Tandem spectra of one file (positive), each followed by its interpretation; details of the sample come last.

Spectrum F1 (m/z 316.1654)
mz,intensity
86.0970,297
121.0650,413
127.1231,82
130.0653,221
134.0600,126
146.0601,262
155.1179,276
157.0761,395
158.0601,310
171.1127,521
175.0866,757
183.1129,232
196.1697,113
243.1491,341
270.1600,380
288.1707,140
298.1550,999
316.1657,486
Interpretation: C17H21N3O3, [M+H]+, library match (level 2). SMILES CC(C)CC1NC(=O)C2CC3(O)c4ccccc4NC3N2C1=O Regioisomers cannot be ruled out by MS2. Belongs to Organoheterocyclic compounds > Indoles and derivatives. Retention time: 2.4 min.
Peak assignments: 86.0970 C5H12N+ | 127.1231 C7H15N2+ | 130.0653 C9H8N+ | 134.0600 C8H8NO+ | 146.0601 C9H8NO+ | 155.1179 C8H15N2O+ | 157.0761 C10H9N2+ | 158.0601 C10H8NO+ | 171.1127 C8H15N2O2+ | 175.0866 C10H11N2O+ | 183.1129 C9H15N2O2+ | 243.1491 C15H19N2O+ (loss of C2H3NO2) | 270.1600 C16H20N3O+ (loss of CH2O2) | 288.1707 C16H22N3O2+ (loss of CO) | 298.1550 C17H20N3O2+ (loss of H2O) | 316.1657 C17H22N3O3+ precursor

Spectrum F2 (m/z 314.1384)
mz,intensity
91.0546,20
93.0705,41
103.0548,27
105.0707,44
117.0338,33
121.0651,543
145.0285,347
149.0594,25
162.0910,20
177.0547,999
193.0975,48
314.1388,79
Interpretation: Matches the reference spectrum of feruloyltyramine. Formula C18H19NO4, ion [M+H]+, structure COc1cc(C=CC(=O)NCCc2ccc(O)cc2)ccc1O. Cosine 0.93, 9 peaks. Retention time: 2.7 min.
Peak assignments: 91.0546 C7H7+ benzyl/tropylium | 93.0705 C7H9+ | 103.0548 C8H7+ | 117.0338 C8H5O+ | 121.0651 C8H9O+ | 145.0285 C9H5O2+ | 149.0594 C9H9O2+ | 177.0547 C10H9O3+ feruloyl acylium | 314.1388 C18H20NO4+ precursor

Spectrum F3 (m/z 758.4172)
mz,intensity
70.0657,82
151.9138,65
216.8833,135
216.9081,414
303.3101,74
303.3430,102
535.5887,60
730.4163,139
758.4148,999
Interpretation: No confident match or formula. Retention time: 2.9 min.

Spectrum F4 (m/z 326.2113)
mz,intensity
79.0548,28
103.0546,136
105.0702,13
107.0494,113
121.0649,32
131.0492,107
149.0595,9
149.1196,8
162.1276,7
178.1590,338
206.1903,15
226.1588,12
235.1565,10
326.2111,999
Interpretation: The ion is C21H28NO2+. Confidence 0.99. Retention time: 3.0 min.
Peak assignments: 79.0548 C6H7+ | 103.0546 C8H7+ | 107.0494 C7H7O+ | 121.0649 C8H9O+ | 131.0492 C9H7O+ | 178.1590 C12H20N+ | 206.1903 C14H24N+ | 326.2111 C21H28NO2+ precursor

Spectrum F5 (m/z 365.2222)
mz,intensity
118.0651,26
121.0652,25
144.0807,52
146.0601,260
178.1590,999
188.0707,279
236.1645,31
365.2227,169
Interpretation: The ion is C23H29N2O2+. Confidence 0.97. Retention time: 3.3 min.
Peak assignments: 144.0807 C10H10N+ | 146.0601 C9H8NO+ | 178.1590 C12H20N+ | 188.0707 C11H10NO2+ | 365.2227 C23H29N2O2+ precursor

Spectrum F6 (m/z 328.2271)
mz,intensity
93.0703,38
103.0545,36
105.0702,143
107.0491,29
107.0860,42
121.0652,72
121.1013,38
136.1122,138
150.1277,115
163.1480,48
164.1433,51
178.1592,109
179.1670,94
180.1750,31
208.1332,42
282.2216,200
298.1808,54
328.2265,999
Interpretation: The ion is C21H30NO2+. Confidence 1.00. Retention time: 3.5 min.
Peak assignments: 93.0703 C7H9+ | 103.0545 C8H7+ | 105.0702 C8H9+ | 107.0491 C7H7O+ | 107.0860 C8H11+ | 121.0652 C8H9O+ | 121.1013 C9H13+ | 136.1122 C9H14N+ | 150.1277 C10H16N+ | 163.1480 C12H19+ | 164.1433 C11H18N+ | 178.1592 C12H20N+ | 180.1750 C12H22N+ | 208.1332 C12H18NO2+ | 282.2216 C20H28N+ (loss of CH2O2) | 298.1808 C19H24NO2+ (loss of C2H6) | 328.2265 C21H30NO2+ precursor

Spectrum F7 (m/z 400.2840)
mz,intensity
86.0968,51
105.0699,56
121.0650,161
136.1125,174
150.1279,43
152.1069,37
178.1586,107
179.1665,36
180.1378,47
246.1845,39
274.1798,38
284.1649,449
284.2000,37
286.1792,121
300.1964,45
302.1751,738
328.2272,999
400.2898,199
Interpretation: The ion is C25H38NO3+. Class: Carboxylic acids and derivatives. Confidence 0.99. Retention time: 3.5 min.
Peak assignments: 86.0968 C5H12N+ | 105.0699 C8H9+ | 121.0650 C8H9O+ | 136.1125 C9H14N+ | 150.1279 C10H16N+ | 178.1586 C12H20N+ | 284.1649 C18H22NO2+ | 300.1964 C19H26NO2+ | 302.1751 C18H24NO3+ (loss of C7H14) | 328.2272 C21H30NO2+ (loss of C4H8O) | 400.2898 C25H38NO3+ precursor

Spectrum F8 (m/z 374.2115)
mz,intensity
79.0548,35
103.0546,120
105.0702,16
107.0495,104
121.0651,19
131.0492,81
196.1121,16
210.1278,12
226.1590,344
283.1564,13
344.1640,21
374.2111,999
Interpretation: The ion is C25H28NO2+. Confidence 0.99. Retention time: 3.8 min.
Peak assignments: 79.0548 C6H7+ | 103.0546 C8H7+ | 105.0702 C8H9+ | 107.0495 C7H7O+ | 121.0651 C8H9O+ | 131.0492 C9H7O+ | 196.1121 C14H14N+ | 226.1590 C16H20N+ | 374.2111 C25H28NO2+ precursor

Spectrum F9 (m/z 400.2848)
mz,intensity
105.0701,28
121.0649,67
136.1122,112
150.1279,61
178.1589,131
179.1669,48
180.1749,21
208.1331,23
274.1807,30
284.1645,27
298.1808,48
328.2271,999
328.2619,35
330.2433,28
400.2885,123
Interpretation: The ion is C25H38NO3+. Confidence 0.98. Retention time: 3.9 min.
Peak assignments: 121.0649 C8H9O+ | 136.1122 C9H14N+ | 150.1279 C10H16N+ | 178.1589 C12H20N+ | 298.1808 C19H24NO2+ | 328.2271 C21H30NO2+ (loss of C4H8O) | 400.2885 C25H38NO3+ precursor

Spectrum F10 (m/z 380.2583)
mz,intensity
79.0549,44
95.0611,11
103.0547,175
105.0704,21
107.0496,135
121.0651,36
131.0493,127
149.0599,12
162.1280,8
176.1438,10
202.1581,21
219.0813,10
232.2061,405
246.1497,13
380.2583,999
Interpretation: The ion is C25H34NO2+. Confidence 0.99. Retention time: 4.0 min.
Peak assignments: 79.0549 C6H7+ | 103.0547 C8H7+ | 105.0704 C8H9+ | 107.0496 C7H7O+ | 121.0651 C8H9O+ | 131.0493 C9H7O+ | 232.2061 C16H26N+ | 380.2583 C25H34NO2+ precursor

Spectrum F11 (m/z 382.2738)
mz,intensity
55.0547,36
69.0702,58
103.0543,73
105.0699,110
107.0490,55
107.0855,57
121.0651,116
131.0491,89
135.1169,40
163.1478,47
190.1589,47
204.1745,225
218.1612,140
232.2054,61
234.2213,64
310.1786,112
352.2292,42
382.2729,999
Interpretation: The ion is C25H36NO2+. Confidence 0.98. Retention time: 4.2 min.
Peak assignments: 55.0547 C4H7+ | 69.0702 C5H9+ | 103.0543 C8H7+ | 105.0699 C8H9+ | 107.0490 C7H7O+ | 107.0855 C8H11+ | 121.0651 C8H9O+ | 131.0491 C9H7O+ | 135.1169 C10H15+ | 163.1478 C12H19+ | 190.1589 C13H20N+ | 204.1745 C14H22N+ | 234.2213 C16H28N+ | 382.2729 C25H36NO2+ precursor

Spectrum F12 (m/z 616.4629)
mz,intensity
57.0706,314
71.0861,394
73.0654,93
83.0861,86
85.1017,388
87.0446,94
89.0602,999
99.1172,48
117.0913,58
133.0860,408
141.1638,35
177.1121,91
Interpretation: Level 3: related to the [M+NH4]+ ion of Polidocanol, CCCCCCCCCCCCOCCOCCOCCOCCOCCOCCOCCOCCOCCO, with +O (+15.9949 Da). Ion C30H66NO11+, neutral C30H62O11. Reads as an extra oxygen (hydroxylated or oxidized form). The scaffold is a hypothesis. Retention time: 4.9 min.
Peak assignments: 57.0706 C4H9+ | 71.0861 C5H11+ | 73.0654 C4H9O+ | 83.0861 C6H11+ | 85.1017 C6H13+ | 87.0446 C4H7O2+ | 89.0602 C4H9O2+ | 99.1172 C7H15+ | 117.0913 C6H13O2+ | 133.0860 C6H13O3+ | 177.1121 C8H17O4+

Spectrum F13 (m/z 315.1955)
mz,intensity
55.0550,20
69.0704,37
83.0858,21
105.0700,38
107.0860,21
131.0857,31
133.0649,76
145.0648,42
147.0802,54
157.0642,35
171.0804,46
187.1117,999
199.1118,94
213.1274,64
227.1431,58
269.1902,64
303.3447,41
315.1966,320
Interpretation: Tentative: 1,4a-dimethyl-9-oxo-7-propan-2-yl-3,4,10,10a-tetrahydro-2H-phenanthrene-1-carboxylic acid (C20H26O3, [M+H]+), CC(C)c1ccc2c(c1)C(=O)CC1C(C)(C(=O)O)CCCC21C, or a close isomer. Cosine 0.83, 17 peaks. Retention time: 5.0 min.
Peak assignments: 69.0704 C5H9+ | 107.0860 C8H11+ | 131.0857 C10H11+ | 145.0648 C10H9O+ | 147.0802 C10H11O+ | 157.0642 C11H9O+ | 171.0804 C12H11O+ | 187.1117 C13H15O+ | 199.1118 C14H15O+ | 213.1274 C15H17O+ | 227.1431 C16H19O+ (loss of C4H8O2) | 269.1902 C19H25O+ (loss of CH2O2) | 315.1966 C20H27O3+ precursor

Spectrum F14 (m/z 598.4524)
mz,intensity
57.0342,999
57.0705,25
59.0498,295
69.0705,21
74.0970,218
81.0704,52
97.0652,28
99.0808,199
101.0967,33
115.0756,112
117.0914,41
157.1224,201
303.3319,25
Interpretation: The ion is C30H64NO10+. Class: Organooxygen compounds. Confidence 0.95. Retention time: 5.0 min.
Peak assignments: 57.0342 C3H5O+ | 59.0498 C3H7O+ | 81.0704 C6H9+ | 99.0808 C6H11O+ | 115.0756 C6H11O2+ | 117.0914 C6H13O2+ | 157.1224 C9H17O2+

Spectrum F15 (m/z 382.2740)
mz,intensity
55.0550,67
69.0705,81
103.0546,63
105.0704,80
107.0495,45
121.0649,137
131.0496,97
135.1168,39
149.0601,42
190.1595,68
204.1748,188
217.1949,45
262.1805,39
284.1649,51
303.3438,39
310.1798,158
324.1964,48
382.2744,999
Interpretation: The ion is C25H36NO2+. Confidence 0.98. Retention time: 5.1 min.
Peak assignments: 55.0550 C4H7+ | 69.0705 C5H9+ | 103.0546 C8H7+ | 105.0704 C8H9+ | 107.0495 C7H7O+ | 121.0649 C8H9O+ | 131.0496 C9H7O+ | 135.1168 C10H15+ | 149.0601 C9H9O2+ | 190.1595 C13H20N+ | 204.1748 C14H22N+ | 217.1949 C16H25+ | 262.1805 C16H24NO2+ | 284.1649 C18H22NO2+ (loss of C7H14) | 324.1964 C21H26NO2+ (loss of C4H10) | 382.2744 C25H36NO2+ precursor

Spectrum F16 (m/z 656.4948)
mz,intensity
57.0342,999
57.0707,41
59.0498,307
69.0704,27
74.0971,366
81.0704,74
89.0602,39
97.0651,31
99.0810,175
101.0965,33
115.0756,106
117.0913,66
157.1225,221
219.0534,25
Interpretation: The ion is C33H70NO11+. Confidence 0.98. Retention time: 5.1 min.
Peak assignments: 57.0342 C3H5O+ | 57.0707 C4H9+ | 59.0498 C3H7O+ | 81.0704 C6H9+ | 99.0810 C6H11O+ | 115.0756 C6H11O2+ | 117.0913 C6H13O2+ | 157.1225 C9H17O2+

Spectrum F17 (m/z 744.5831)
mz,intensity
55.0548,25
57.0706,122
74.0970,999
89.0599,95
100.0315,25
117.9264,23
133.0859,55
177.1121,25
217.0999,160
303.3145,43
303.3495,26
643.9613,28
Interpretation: The ion is C38H82NO12+. Confidence 0.92. Retention time: 5.1 min.
Peak assignments: 57.0706 C4H9+ | 89.0599 C4H9O2+ | 133.0859 C6H13O3+

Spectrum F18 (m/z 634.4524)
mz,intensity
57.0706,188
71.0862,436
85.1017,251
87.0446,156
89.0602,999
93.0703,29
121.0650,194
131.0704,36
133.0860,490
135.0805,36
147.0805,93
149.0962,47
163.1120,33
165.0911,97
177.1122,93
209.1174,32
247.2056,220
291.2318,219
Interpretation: C33H60O10, seen as [M+NH4]+. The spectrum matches Nonoxynol-9, O(CCOCCOCCOCCOCCOCCOCCOCCO)CCOc1ccc(CCCCCCCCC)cc1 (MSI level 2). Retention time: 5.2 min.
Peak assignments: 57.0706 C4H9+ | 71.0862 C5H11+ | 85.1017 C6H13+ | 87.0446 C4H7O2+ | 89.0602 C4H9O2+ | 93.0703 C7H9+ | 121.0650 C8H9O+ | 131.0704 C6H11O3+ | 133.0860 C6H13O3+ | 135.0805 C9H11O+ | 147.0805 C10H11O+ | 149.0962 C10H13O+ | 163.1120 C11H15O+ | 165.0911 C10H13O2+ | 177.1122 C8H17O4+ | 209.1174 C12H17O3+ | 247.2056 C17H27O+ | 291.2318 C19H31O2+

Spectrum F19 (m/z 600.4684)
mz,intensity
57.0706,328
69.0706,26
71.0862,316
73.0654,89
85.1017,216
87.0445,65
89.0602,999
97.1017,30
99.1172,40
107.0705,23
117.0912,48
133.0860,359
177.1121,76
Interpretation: [M+NH4]+ of Polidocanol (C30H62O10); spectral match. CCCCCCCCCCCCOCCOCCOCCOCCOCCOCCOCCOCCOCCO Branching and double-bond position are not determined by this spectrum. Belongs to Organic oxygen compounds / Organooxygen compounds. Retention time: 5.3 min.
Peak assignments: 57.0706 C4H9+ | 69.0706 C5H9+ | 71.0862 C5H11+ | 73.0654 C4H9O+ | 85.1017 C6H13+ | 87.0445 C4H7O2+ | 89.0602 C4H9O2+ | 97.1017 C7H13+ | 99.1172 C7H15+ | 107.0705 C4H11O3+ | 117.0912 C6H13O2+ | 133.0860 C6H13O3+ | 177.1121 C8H17O4+

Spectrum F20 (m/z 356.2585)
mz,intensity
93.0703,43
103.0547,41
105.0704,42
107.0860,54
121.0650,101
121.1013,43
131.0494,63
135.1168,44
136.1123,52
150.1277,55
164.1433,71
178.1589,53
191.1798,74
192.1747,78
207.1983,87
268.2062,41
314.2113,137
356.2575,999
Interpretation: C23H34NO2+; most likely C23H33NO2 as [M+H]+. No structure assigned. Confidence 0.96. Retention time: 5.4 min.
Peak assignments: 93.0703 C7H9+ | 103.0547 C8H7+ | 105.0704 C8H9+ | 107.0860 C8H11+ | 121.0650 C8H9O+ | 121.1013 C9H13+ | 131.0494 C9H7O+ | 135.1168 C10H15+ | 136.1123 C9H14N+ | 150.1277 C10H16N+ | 164.1433 C11H18N+ | 178.1589 C12H20N+ | 191.1798 C14H23+ | 192.1747 C13H22N+ | 268.2062 C19H26N+ (loss of C4H8O2) | 314.2113 C20H28NO2+ (loss of C3H6) | 356.2575 C23H34NO2+ precursor

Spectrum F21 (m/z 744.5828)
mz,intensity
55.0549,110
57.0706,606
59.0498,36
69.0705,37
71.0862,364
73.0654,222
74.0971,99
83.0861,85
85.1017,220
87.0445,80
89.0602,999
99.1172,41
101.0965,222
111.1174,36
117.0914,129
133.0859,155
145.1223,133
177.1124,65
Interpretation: C38H82NO12+; most likely C38H78O12 as [M+NH4]+. No structure assigned. Confidence 0.98. Retention time: 5.7 min.
Peak assignments: 55.0549 C4H7+ | 57.0706 C4H9+ | 71.0862 C5H11+ | 73.0654 C4H9O+ | 83.0861 C6H11+ | 85.1017 C6H13+ | 87.0445 C4H7O2+ | 89.0602 C4H9O2+ | 99.1172 C7H15+ | 101.0965 C6H13O+ | 117.0914 C6H13O2+ | 133.0859 C6H13O3+ | 145.1223 C8H17O2+ | 177.1124 C8H17O4+
Structure candidates for C38H78O12 [M+NH4]+, most likely first: 48% CCCCCCCCCCCCOCCOCCOCCOCCOCCOCCOCCOCCOCCOCCOCCOCCCC | 14% CCCCCCCCCCCCCCCCOCCOCCOCCOCCOCCOCCOCCOCCOCCOCCOCCO | 38% not listed

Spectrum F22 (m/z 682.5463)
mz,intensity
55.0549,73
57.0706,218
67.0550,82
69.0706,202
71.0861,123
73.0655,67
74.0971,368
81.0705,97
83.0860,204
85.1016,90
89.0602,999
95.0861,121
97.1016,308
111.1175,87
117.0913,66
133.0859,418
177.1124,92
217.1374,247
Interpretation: The ion is C36H76NO10+. Class: Organooxygen compounds. Confidence 0.91. Retention time: 5.8 min.
Peak assignments: 55.0549 C4H7+ | 57.0706 C4H9+ | 67.0550 C5H7+ | 69.0706 C5H9+ | 71.0861 C5H11+ | 73.0655 C4H9O+ | 81.0705 C6H9+ | 83.0860 C6H11+ | 85.1016 C6H13+ | 95.0861 C7H11+ | 97.1016 C7H13+ | 111.1175 C8H15+ | 117.0913 C6H13O2+

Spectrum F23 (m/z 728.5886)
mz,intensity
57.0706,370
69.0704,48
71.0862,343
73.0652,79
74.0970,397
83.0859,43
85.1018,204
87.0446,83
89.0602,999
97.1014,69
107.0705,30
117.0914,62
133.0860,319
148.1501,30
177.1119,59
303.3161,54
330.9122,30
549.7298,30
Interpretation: The ion is C38H82NO11+. Class: Organooxygen compounds. Confidence 0.94. Retention time: 6.0 min.
Peak assignments: 57.0706 C4H9+ | 69.0704 C5H9+ | 71.0862 C5H11+ | 73.0652 C4H9O+ | 83.0859 C6H11+ | 85.1018 C6H13+ | 87.0446 C4H7O2+ | 97.1014 C7H13+ | 117.0914 C6H13O2+

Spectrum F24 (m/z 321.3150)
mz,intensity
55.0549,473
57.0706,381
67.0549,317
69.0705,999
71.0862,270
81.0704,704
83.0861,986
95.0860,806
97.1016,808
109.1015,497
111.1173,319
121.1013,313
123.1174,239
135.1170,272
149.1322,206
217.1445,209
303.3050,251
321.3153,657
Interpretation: The ion is C22H41O+. Confidence 1.00. Retention time: 6.1 min.
Peak assignments: 55.0549 C4H7+ | 57.0706 C4H9+ | 67.0549 C5H7+ | 69.0705 C5H9+ | 71.0862 C5H11+ | 81.0704 C6H9+ | 83.0861 C6H11+ | 95.0860 C7H11+ | 97.1016 C7H13+ | 109.1015 C8H13+ | 111.1173 C8H15+ | 121.1013 C9H13+ | 123.1174 C9H15+ | 135.1170 C10H15+ | 149.1322 C11H17+ | 303.3050 C22H39+ (loss of H2O) | 321.3153 C22H41O+ precursor

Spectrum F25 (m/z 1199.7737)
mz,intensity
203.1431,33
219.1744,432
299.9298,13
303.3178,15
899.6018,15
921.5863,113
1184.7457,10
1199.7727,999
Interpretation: Best structure, with high confidence: Antioxidant 1010, CC(C)(C)c1cc(CCC(=O)OCC(COC(=O)CCc2cc(C(C)(C)C)c(O)c(C(C)(C)C)c2)(COC(=O)CCc2cc(C(C)(C)C)c(O)c(C(C)(C)C)c2)COC(=O)CCc2cc(C(C)(C)C)c(O)c(C(C)(C)C)c2)cc(C(C)(C)C)c1O (C73H108O12, [M+Na]+). Confidence 0.92. Retention time: 6.6 min.
Peak assignments: 203.1431 C14H19O+ | 219.1744 C15H23O+ | 921.5863 C56H82NaO9+ | 1199.7727 C73H108NaO12+ precursor
Structure candidates for C73H108O12 [M+Na]+, most likely first: 92% Antioxidant 1010, CC(C)(C)c1cc(CCC(=O)OCC(COC(=O)CCc2cc(C(C)(C)C)c(O)c(C(C)(C)C)c2)(COC(=O)CCc2cc(C(C)(C)C)c(O)c(C(C)(C)C)c2)COC(=O)CCc2cc(C(C)(C)C)c(O)c(C(C)(C)C)c2)cc(C(C)(C)C)c1O | 8% not listed

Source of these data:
Species: Staphylococcus
MS platform: Q Exactive HF
Preparation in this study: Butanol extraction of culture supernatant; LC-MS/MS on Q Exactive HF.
Medium: BHI
Study: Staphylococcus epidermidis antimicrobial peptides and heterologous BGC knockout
